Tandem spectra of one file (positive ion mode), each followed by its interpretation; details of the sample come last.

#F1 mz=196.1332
m/z: 118.0652 | I: 4; m/z: 150.0915 | I: 11 (C9H12NO+); m/z: 150.1278 | I: 4; m/z: 164.0708 | I: 33; m/z: 178.1228 | I: 100 (C11H16NO+); m/z: 196.1333 | I: 85 (precursor)
Result: Composition C11H18NO2+; not identified further. Retention time: 352 s.

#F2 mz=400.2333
m/z: 99.0442 | I: 14 (C5H7O2+); m/z: 107.0857 | I: 14 (C8H11+); m/z: 135.0805 | I: 16 (C9H11O+); m/z: 165.0914 | I: 16 (C10H13O2+); m/z: 190.1592 | I: 100 (C13H20N+); m/z: 204.1748 | I: 22 (C14H22N+); m/z: 205.1226 | I: 17 (C13H17O2+); m/z: 273.1848 | I: 12 (C18H25O2+);
m/z: 283.1691 | I: 21 (C19H23O2+); m/z: 293.1770 | I: 16; m/z: 301.1800 | I: 37 (C19H25O3+); m/z: 311.1643 | I: 17 (C20H23O3+); m/z: 319.1539 | I: 21 (C18H23O5+); m/z: 319.1908 | I: 66 (C19H27O4+); m/z: 329.1747 | I: 31 (C20H25O4+); m/z: 337.1645 | I: 13 (C18H25O6+);
m/z: 339.1808 | I: 15 (C18H27O6+); m/z: 347.1483 | I: 20; m/z: 347.1857 | I: 56 (C20H27O5+); m/z: 365.1581 | I: 31; m/z: 365.1965 | I: 66 (C20H29O6+); m/z: 383.1685 | I: 15
Result: Composition C20H34NO7+; not identified further. Retention time: 352 s.

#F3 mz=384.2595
m/z: 89.0599 | I: 11 (C4H9O2+); m/z: 97.0649 | I: 6 (C6H9O+); m/z: 129.0912 | I: 100 (C7H13O2+); m/z: 133.0861 | I: 13; m/z: 141.0912 | I: 17 (C8H13O2+); m/z: 239.1491 | I: 5 (C10H23O6+); m/z: 331.1536 | I: 4; m/z: 349.1642 | I: 7;
m/z: 367.1749 | I: 4
Result: C17H38NO8+; most likely C17H34O8 as [M+NH4]+. No structure assigned. Retention time: 353 s.

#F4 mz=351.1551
m/z: 164.0707 | I: 14 (C9H10NO2+); m/z: 196.0970 | I: 8 (C10H14NO3+); m/z: 199.0870 | I: 4 (C12H11N2O+); m/z: 203.0822 | I: 7 (C11H11N2O2+); m/z: 217.0977 | I: 16 (C12H13N2O2+); m/z: 226.0864 | I: 4; m/z: 227.0821 | I: 6; m/z: 233.0931 | I: 4;
m/z: 241.0975 | I: 15 (C14H13N2O2+); m/z: 242.0814 | I: 6 (C14H12NO3+); m/z: 244.0991 | I: 4; m/z: 245.0923 | I: 100 (C13H13N2O3+); m/z: 259.1082 | I: 15 (C14H15N2O3+); m/z: 269.0927 | I: 3; m/z: 270.0764 | I: 6 (C15H12NO4+); m/z: 273.1238 | I: 11 (C15H17N2O3+);
m/z: 287.1027 | I: 31 (C15H15N2O4+); m/z: 291.1342 | I: 19 (C15H19N2O4+); m/z: 319.1289 | I: 37 (C16H19N2O5+); m/z: 333.1693 | I: 4; m/z: 334.1698 | I: 4; m/z: 351.1534 | I: 35 (precursor)
Result: Composition C17H23N2O6+; not identified further. Retention time: 358 s.

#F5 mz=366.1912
m/z: 96.0809 | I: 12; m/z: 145.1015 | I: 9; m/z: 173.0961 | I: 8 (C12H13O+); m/z: 229.1225 | I: 9 (C15H17O2+); m/z: 239.1431 | I: 9 (C17H19O+); m/z: 243.1382 | I: 15 (C16H19O2+); m/z: 257.1539 | I: 20 (C17H21O2+); m/z: 267.1386 | I: 15 (C18H19O2+);
m/z: 271.1338 | I: 11 (C17H19O3+); m/z: 285.1494 | I: 34 (C18H21O3+); m/z: 289.1446 | I: 13 (C17H21O4+); m/z: 303.1590 | I: 46 (C18H23O4+); m/z: 313.1444 | I: 28 (C19H21O4+); m/z: 313.1805 | I: 13; m/z: 331.1182 | I: 9; m/z: 331.1544 | I: 100 (C19H23O5+);
m/z: 331.1913 | I: 18; m/z: 348.1841 | I: 10; m/z: 349.1286 | I: 14; m/z: 349.1649 | I: 96 (C19H25O6+); m/z: 349.2009 | I: 10; m/z: 366.1927 | I: 50 (precursor)
Result: Composition C19H28NO6+; not identified further. Retention time: 359 s.

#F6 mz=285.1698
m/z: 81.0701 | I: 20 (C6H9+); m/z: 93.0700 | I: 16 (C7H9+); m/z: 95.0856 | I: 27 (C7H11+); m/z: 97.0649 | I: 15 (C6H9O+); m/z: 107.0856 | I: 10 (C8H11+); m/z: 113.0962 | I: 12 (C7H13O+); m/z: 123.0805 | I: 20 (C8H11O+); m/z: 137.1326 | I: 100 (C10H17+);
m/z: 139.0754 | I: 35 (C8H11O2+); m/z: 147.0805 | I: 18 (C10H11O+); m/z: 155.1068 | I: 28 (C9H15O2+); m/z: 163.1118 | I: 16 (C11H15O+); m/z: 165.0912 | I: 76 (C10H13O2+); m/z: 193.0861 | I: 48; m/z: 195.1380 | I: 25 (C12H19O2+); m/z: 203.1432 | I: 30 (C14H19O+);
m/z: 211.0966 | I: 97 (C11H15O4+); m/z: 221.1538 | I: 19 (C14H21O2+); m/z: 227.1280 | I: 53 (C12H19O4+); m/z: 241.1432 | I: 13 (C13H21O4+); m/z: 249.1487 | I: 27 (C15H21O3+); m/z: 267.1597 | I: 32 (C15H23O4+)
Result: C15H25O5+; most likely C15H24O5 as [M+H]+. No structure assigned. Retention time: 362 s.

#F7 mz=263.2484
m/z: 81.0701 | I: 36 (C6H9+); m/z: 84.0810 | I: 95 (C5H10N+); m/z: 95.0856 | I: 7 (C7H11+); m/z: 98.0965 | I: 32 (C6H12N+); m/z: 122.1046 | I: 4; m/z: 125.1074 | I: 11 (C7H13N2+); m/z: 127.1231 | I: 20 (C7H15N2+); m/z: 137.1325 | I: 3;
m/z: 168.1102 | I: 7; m/z: 206.1905 | I: 3; m/z: 263.2484 | I: 100 (precursor)
Result: Composition C17H31N2+; not identified further. Retention time: 365 s.

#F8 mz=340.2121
m/z: 79.0545 | I: 10 (C6H7+); m/z: 81.0701 | I: 9 (C6H9+); m/z: 89.0598 | I: 27; m/z: 91.0543 | I: 17 (C7H7+); m/z: 93.0700 | I: 12 (C7H9+); m/z: 105.0700 | I: 12 (C8H9+); m/z: 117.0699 | I: 12 (C9H9+); m/z: 119.0856 | I: 12 (C9H11+);
m/z: 129.0701 | I: 9 (C10H9+); m/z: 129.0910 | I: 17 (C7H13O2+); m/z: 131.0856 | I: 16 (C10H11+); m/z: 133.0860 | I: 16; m/z: 141.0910 | I: 100 (C8H13O2+); m/z: 145.1013 | I: 11; m/z: 157.1013 | I: 9 (C12H13+); m/z: 195.1228 | I: 16 (C8H19O5+);
m/z: 286.1803 | I: 12 (C18H24NO2+); m/z: 291.1805 | I: 13; m/z: 304.1909 | I: 29 (C18H26NO3+); m/z: 305.1385 | I: 27; m/z: 322.2016 | I: 54 (C18H28NO4+); m/z: 323.1494 | I: 18
Result: Composition C18H30NO5+; not identified further. Retention time: 365 s.

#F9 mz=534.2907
m/z: 81.0701 | I: 13 (C6H9+); m/z: 91.0543 | I: 25 (C7H7+); m/z: 93.0700 | I: 13 (C7H9+); m/z: 95.0492 | I: 16 (C6H7O+); m/z: 119.0859 | I: 17 (C9H11+); m/z: 131.0857 | I: 17 (C10H11+); m/z: 133.1012 | I: 20; m/z: 143.0856 | I: 17 (C11H11+);
m/z: 147.0805 | I: 21 (C10H11O+); m/z: 147.1170 | I: 17 (C11H15+); m/z: 149.0963 | I: 14 (C10H13O+); m/z: 157.1015 | I: 32 (C12H13+); m/z: 161.0962 | I: 16 (C11H13O+); m/z: 175.1121 | I: 33 (C12H15O+); m/z: 185.0959 | I: 15 (C13H13O+); m/z: 185.1326 | I: 15 (C14H17+);
m/z: 209.1326 | I: 14 (C16H17+); m/z: 227.1435 | I: 34 (C16H19O+); m/z: 245.1540 | I: 16 (C16H21O2+); m/z: 267.1595 | I: 100 (C15H23O4+); m/z: 319.1910 | I: 50; m/z: 337.2012 | I: 65 (C19H29O5+)
Result: C25H44NO11+; most likely C25H40O11 as [M+NH4]+. No structure assigned. Retention time: 365 s.

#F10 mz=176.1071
m/z: 84.0446 | I: 9 (C4H6NO+); m/z: 91.0544 | I: 18 (C7H7+); m/z: 115.0542 | I: 1; m/z: 117.0700 | I: 45 (C9H9+); m/z: 131.0857 | I: 6 (C10H11+); m/z: 133.1013 | I: 2; m/z: 134.0966 | I: 2 (C9H12N+); m/z: 158.0963 | I: 2 (C11H12N+);
m/z: 159.0806 | I: 7 (C11H11O+); m/z: 176.1072 | I: 100 (precursor)
Result: C11H14NO+; most likely C11H13NO as [M+H]+. No structure assigned. Retention time: 370 s.
Structure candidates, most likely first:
  14% O=C1CCC(Cc2ccccc2)N1 as [M+H]+
  3% 4-amino-5-phenylpentanoic acid, NC(CCC(=O)O)Cc1ccccc1 as [M+H-H2O]+
  83% none of these

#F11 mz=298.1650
m/z: 121.0649 | I: 4 (C8H9O+); m/z: 135.0805 | I: 6 (C9H11O+); m/z: 151.0755 | I: 14 (C9H11O2+); m/z: 179.0705 | I: 3; m/z: 189.1274 | I: 5 (C13H17O+); m/z: 193.1225 | I: 3; m/z: 217.1226 | I: 34 (C14H17O2+); m/z: 235.1331 | I: 18 (C14H19O3+);
m/z: 263.1281 | I: 56 (C15H19O4+); m/z: 281.1387 | I: 100 (C15H21O5+)
Result: C15H24NO5+; most likely C15H20O5 as [M+NH4]+. No structure assigned. Retention time: 371 s.

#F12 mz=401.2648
m/z: 84.0810 | I: 6 (C5H10N+); m/z: 100.1122 | I: 28 (C6H14N+); m/z: 111.0441 | I: 11 (C6H7O2+); m/z: 127.0866 | I: 4 (C6H11N2O+); m/z: 128.0707 | I: 11 (C6H10NO2+); m/z: 135.0806 | I: 11 (C9H11O+); m/z: 140.0707 | I: 4 (C7H10NO2+); m/z: 173.0925 | I: 6 (C7H13N2O3+);
m/z: 182.1541 | I: 28 (C11H20NO+); m/z: 209.1651 | I: 3; m/z: 210.1490 | I: 100 (C12H20NO2+); m/z: 227.1756 | I: 6 (C12H23N2O2+); m/z: 228.1599 | I: 12 (C12H22NO3+); m/z: 242.1754 | I: 27 (C13H24NO3+); m/z: 259.2017 | I: 11 (C13H27N2O3+); m/z: 337.2126 | I: 24 (C18H29N2O4+);
m/z: 338.1746 | I: 5; m/z: 369.2387 | I: 32 (C19H33N2O5+); m/z: 401.2636 | I: 16 (precursor)
Result: C20H37N2O6+; most likely C20H36N2O6 as [M+H]+. No structure assigned. Likely class: Fatty Acyls. Retention time: 372 s.
Structure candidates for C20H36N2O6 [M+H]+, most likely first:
  24% COC(=O)CCCCC(=O)NCCCCCCNC(=O)CCCCC(=O)OC
  3% O=C(O)CCCCCC(=O)NCCCCCCNC(=O)CCCCCC(=O)O
  73% none of these

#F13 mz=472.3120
m/z: 89.0599 | I: 20 (C4H9O2+); m/z: 97.0650 | I: 6 (C6H9O+); m/z: 129.0911 | I: 100 (C7H13O2+); m/z: 133.0861 | I: 16; m/z: 141.0911 | I: 26 (C8H13O2+); m/z: 177.1124 | I: 3; m/z: 327.2012 | I: 5 (C14H31O8+); m/z: 440.1572 | I: 4
Result: C21H46NO10+; most likely C21H42O10 as [M+NH4]+. No structure assigned. Retention time: 373 s.

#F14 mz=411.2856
m/z: 81.0701 | I: 3 (C6H9+); m/z: 93.0700 | I: 3 (C7H9+); m/z: 95.0493 | I: 4 (C6H7O+); m/z: 95.0857 | I: 3 (C7H11+); m/z: 98.0966 | I: 3 (C6H12N+); m/z: 105.0698 | I: 3 (C8H9+); m/z: 107.0854 | I: 4 (C8H11+); m/z: 109.0648 | I: 4 (C7H9O+);
m/z: 119.0858 | I: 3 (C9H11+); m/z: 133.1008 | I: 3; m/z: 135.0805 | I: 4 (C9H11O+); m/z: 145.1013 | I: 3; m/z: 244.2057 | I: 4 (C17H26N+); m/z: 330.1779 | I: 3; m/z: 358.1722 | I: 4; m/z: 375.2642 | I: 6 (C22H35N2O3+);
m/z: 376.1401 | I: 3; m/z: 376.1853 | I: 6; m/z: 393.2754 | I: 34 (C22H37N2O4+); m/z: 394.1559 | I: 4; m/z: 394.1994 | I: 5; m/z: 411.2856 | I: 100 (precursor)
Result: Best ion formula, uncertain: C22H39N2O5+. Retention time: 373 s.

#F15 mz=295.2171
m/z: 91.0543 | I: 9 (C7H7+); m/z: 111.0917 | I: 2 (C6H11N2+); m/z: 117.0700 | I: 10 (C9H9+); m/z: 119.0856 | I: 1 (C9H11+); m/z: 127.0391 | I: 1; m/z: 134.0965 | I: 2 (C9H12N+); m/z: 148.1122 | I: 19 (C10H14N+); m/z: 162.1279 | I: 1 (C11H16N+);
m/z: 175.1117 | I: 1; m/z: 189.1272 | I: 1; m/z: 202.1466 | I: 6 (C13H18N2+•); m/z: 203.1556 | I: 3; m/z: 214.1596 | I: 1 (C15H20N+); m/z: 217.1227 | I: 1; m/z: 221.1534 | I: 1; m/z: 231.1383 | I: 1;
m/z: 235.1327 | I: 1; m/z: 259.1329 | I: 1; m/z: 263.1289 | I: 1; m/z: 263.1646 | I: 2; m/z: 277.1437 | I: 2; m/z: 295.2178 | I: 100 (precursor)
Result: Composition C20H27N2+; not identified further. Retention time: 376 s.

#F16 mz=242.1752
m/z: 81.0701 | I: 20 (C6H9+); m/z: 95.0856 | I: 30 (C7H11+); m/z: 97.0649 | I: 20 (C6H9O+); m/z: 105.0700 | I: 22 (C8H9+); m/z: 116.0707 | I: 17 (C5H10NO2+); m/z: 119.0856 | I: 21 (C9H11+); m/z: 123.0805 | I: 64 (C8H11O+); m/z: 133.1013 | I: 35;
m/z: 141.0911 | I: 20 (C8H13O2+); m/z: 147.1170 | I: 17 (C11H15+); m/z: 149.0963 | I: 19 (C10H13O+); m/z: 161.1326 | I: 100 (C12H17+); m/z: 163.1119 | I: 35 (C11H15O+); m/z: 171.1171 | I: 27 (C13H15+); m/z: 179.1432 | I: 61 (C12H19O+); m/z: 189.1275 | I: 43 (C13H17O+);
m/z: 193.0860 | I: 25; m/z: 207.1019 | I: 31; m/z: 207.1381 | I: 41 (C13H19O2+); m/z: 225.1136 | I: 17; m/z: 225.1486 | I: 46 (C13H21O3+); m/z: 242.1734 | I: 33 (precursor)
Result: Composition C13H24NO3+; not identified further. Retention time: 377 s.

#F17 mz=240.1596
m/z: 83.0493 | I: 9 (C5H7O+); m/z: 93.0700 | I: 7 (C7H9+); m/z: 95.0856 | I: 7 (C7H11+); m/z: 97.0649 | I: 3; m/z: 111.0806 | I: 12 (C7H11O+); m/z: 113.0598 | I: 6 (C6H9O2+); m/z: 121.0649 | I: 6 (C8H9O+); m/z: 123.0805 | I: 10 (C8H11O+);
m/z: 125.0963 | I: 4 (C8H13O+); m/z: 135.1167 | I: 4; m/z: 139.0755 | I: 18 (C8H11O2+); m/z: 149.0599 | I: 14; m/z: 163.1118 | I: 6 (C11H15O+); m/z: 167.0703 | I: 6 (C9H11O3+); m/z: 177.1275 | I: 15 (C12H17O+); m/z: 180.1382 | I: 4;
m/z: 198.1488 | I: 6 (C11H20NO2+); m/z: 205.1225 | I: 36 (C13H17O2+); m/z: 208.1334 | I: 15 (C12H18NO2+); m/z: 222.1484 | I: 4 (C13H20NO2+); m/z: 223.1331 | I: 100 (C13H19O3+); m/z: 240.1591 | I: 47 (precursor)
Result: Composition C13H22NO3+; not identified further. Retention time: 379 s.

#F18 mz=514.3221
m/z: 81.0701 | I: 11 (C6H9+); m/z: 86.0965 | I: 6; m/z: 87.0443 | I: 9 (C4H7O2+); m/z: 89.0598 | I: 60 (C4H9O2+); m/z: 99.0442 | I: 100 (C5H7O2+); m/z: 99.0805 | I: 19 (C6H11O+); m/z: 104.1070 | I: 5; m/z: 114.0915 | I: 14;
m/z: 117.0548 | I: 7 (C5H9O3+); m/z: 133.0860 | I: 50; m/z: 143.1068 | I: 8 (C8H15O2+); m/z: 145.1337 | I: 13; m/z: 146.1373 | I: 5; m/z: 177.1125 | I: 9 (C8H17O4+); m/z: 182.1547 | I: 5 (C11H20NO+); m/z: 231.1584 | I: 5 (C12H23O4+);
m/z: 303.1811 | I: 10; m/z: 347.2080 | I: 7; m/z: 416.2129 | I: 18 (C16H34NO11+); m/z: 450.2024 | I: 5; m/z: 482.2295 | I: 6; m/z: 497.2967 | I: 11 (C23H45O11+)
Result: C23H48NO11+; most likely C23H44O11 as [M+NH4]+. No structure assigned. Retention time: 380 s.

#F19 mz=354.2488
m/z: 83.0857 | I: 24 (C6H11+); m/z: 89.0598 | I: 9 (C4H9O2+); m/z: 101.0599 | I: 10 (C5H9O2+); m/z: 111.0806 | I: 29 (C7H11O+); m/z: 129.0911 | I: 4 (C7H13O2+); m/z: 133.0860 | I: 4; m/z: 141.0910 | I: 6 (C8H13O2+); m/z: 143.1068 | I: 100 (C8H15O2+);
m/z: 155.1068 | I: 7 (C9H15O2+); m/z: 195.1228 | I: 10 (C8H19O5+); m/z: 231.1384 | I: 4; m/z: 245.1540 | I: 6; m/z: 255.1383 | I: 4; m/z: 259.1333 | I: 5; m/z: 273.1489 | I: 11; m/z: 277.1437 | I: 5;
m/z: 291.1588 | I: 11; m/z: 301.1440 | I: 8; m/z: 301.1801 | I: 4; m/z: 319.1545 | I: 24; m/z: 319.1901 | I: 4; m/z: 337.1643 | I: 24
Result: C16H36NO7+; most likely C16H32O7 as [M+NH4]+. No structure assigned. Retention time: 381 s.

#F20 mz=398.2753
m/z: 89.0598 | I: 38 (C4H9O2+); m/z: 99.0441 | I: 9 (C5H7O2+); m/z: 101.0598 | I: 13 (C5H9O2+); m/z: 107.0856 | I: 4; m/z: 117.0547 | I: 4; m/z: 125.0962 | I: 4 (C8H13O+); m/z: 133.0860 | I: 50; m/z: 169.1225 | I: 100 (C10H17O2+);
m/z: 177.1126 | I: 4 (C8H17O4+); m/z: 187.1119 | I: 4; m/z: 221.1382 | I: 5 (C10H21O5+); m/z: 239.1488 | I: 6 (C10H23O6+); m/z: 287.1286 | I: 5; m/z: 303.1591 | I: 3; m/z: 317.1749 | I: 5; m/z: 321.1699 | I: 4;
m/z: 345.1699 | I: 10; m/z: 363.1425 | I: 5; m/z: 363.1806 | I: 11; m/z: 363.2366 | I: 4; m/z: 381.1529 | I: 4; m/z: 381.1916 | I: 5
Result: C18H40NO8+; most likely C18H36O8 as [M+NH4]+. No structure assigned. Retention time: 383 s.

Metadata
Source given for the study: Ocean Environmental Samples
Mass spectrometer: Q Exactive
Method: Q Exactive
Study: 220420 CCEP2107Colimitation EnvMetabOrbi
Keywords: Ocean
